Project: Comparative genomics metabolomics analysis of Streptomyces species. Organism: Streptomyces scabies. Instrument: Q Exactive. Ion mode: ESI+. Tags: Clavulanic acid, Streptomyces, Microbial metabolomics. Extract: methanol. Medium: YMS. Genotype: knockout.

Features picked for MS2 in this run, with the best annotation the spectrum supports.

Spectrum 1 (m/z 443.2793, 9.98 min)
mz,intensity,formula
135.080,100,C9H11O+
107.086,89,C8H11+
157.086,39,C8H13O3+
119.086,35,C9H11+
95.086,34,C7H11+
105.070,32,C8H9+
97.065,31,C6H9O+
93.070,31,C7H9+
109.065,26,C7H9O+
133.101,26,C10H13+
111.081,26,C7H11O+
443.276,25,precursor
121.101,24,C9H13+
123.081,24,C8H11O+
91.055,23,C7H7+
109.101,22,C8H13+
271.169,21,C18H23O2+
145.101,21,C11H13+
81.070,20,C6H9+
147.117,17,C11H15+
159.117,15,C12H15+
157.101,15,C12H13+
-> Composition C27H39O5+; not identified further.

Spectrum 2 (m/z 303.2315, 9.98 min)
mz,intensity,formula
127.112,100,C8H15O+
163.112,88,C11H15O+
303.231,85,precursor
133.101,77,C10H13+
81.070,76,C6H9+
105.070,64,C8H9+
119.086,62,C9H11+
145.101,57,C11H13+
107.086,54,C8H11+
199.148,54,C15H19+
217.159,50,C15H21O+ (loss of C5H10O)
125.096,43,C8H13O+
165.127,43,C11H17O+
93.070,39,C7H9+
109.102,36,C8H13+
151.112,34,C10H15O+
95.086,32,C7H11+
193.159,31,C13H21O+
121.101,31,C9H13+
159.117,31,C12H15+
99.081,30,C6H11O+
157.101,29,C12H13+
-> Composition C20H31O2+; not identified further.

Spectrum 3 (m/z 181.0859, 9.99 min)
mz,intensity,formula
125.060,100,C7H9O2+ (loss of C3H4O)
79.055,54,C6H7+
181.086,47,precursor
139.075,41,C8H11O2+ (loss of C2H2O)
97.065,39,C6H9O+ (loss of C4H4O2)
107.086,37,C8H11+ (loss of C2H2O3)
93.070,31,C7H9+ (loss of C3H4O3)
95.086,28,C7H11+ (loss of C3H2O3)
81.070,20,C6H9+
135.117,20,
91.055,19,C7H7+ (loss of C3H6O3)
111.081,17,C7H11O+ (loss of C3H2O2)
135.080,15,C9H11O+ (loss of CH2O2)
117.070,11,C9H9+ (loss of CH2O2 + H2O)
109.065,11,C7H9O+ (loss of C3H4O2)
105.070,10,C8H9+ (loss of C2H4O3)
123.081,10,C8H11O+ (loss of C2H2O2)
163.075,9,C10H11O2+ (loss of H2O)
85.065,9,C5H9O+ (loss of C5H4O2)
111.044,8,C6H7O2+ (loss of C4H6O)
163.112,7,
153.127,6,
-> Likely formula C10H12O3 ([M+H]+, ion C10H13O3+).
Structure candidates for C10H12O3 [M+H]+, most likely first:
- Anisyl acetate, COc1ccc(COC(C)=O)cc1, p=0.11
- Ethyl (R)-(-)-mandelate, CCOC(=O)C(O)c1ccccc1, p=0.11
- none of these, p=0.78

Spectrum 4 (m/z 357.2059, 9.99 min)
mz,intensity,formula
135.080,100,C9H11O+
107.086,86,C8H11+
175.112,84,C12H15O+
79.055,81,C6H7+
81.070,79,C6H9+
100.076,70,
357.206,60,precursor
87.056,54,
125.060,53,C7H9O2+
95.086,53,C7H11+
111.081,47,C7H11O+
109.065,44,C7H9O+
119.086,44,C9H11+
93.070,40,C7H9+
133.101,40,C10H13+
97.065,38,C6H9O+
161.096,35,C11H13O+
147.117,33,C11H15+
159.117,33,C12H15+
143.081,32,
91.055,30,C7H7+
105.070,29,C8H9+
-> Composition C22H29O4+; not identified further.

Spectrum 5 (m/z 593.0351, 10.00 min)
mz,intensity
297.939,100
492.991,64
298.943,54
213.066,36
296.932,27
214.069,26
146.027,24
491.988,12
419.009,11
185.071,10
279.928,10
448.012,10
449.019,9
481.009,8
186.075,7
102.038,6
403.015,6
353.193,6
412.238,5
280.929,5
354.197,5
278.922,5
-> Unassigned.
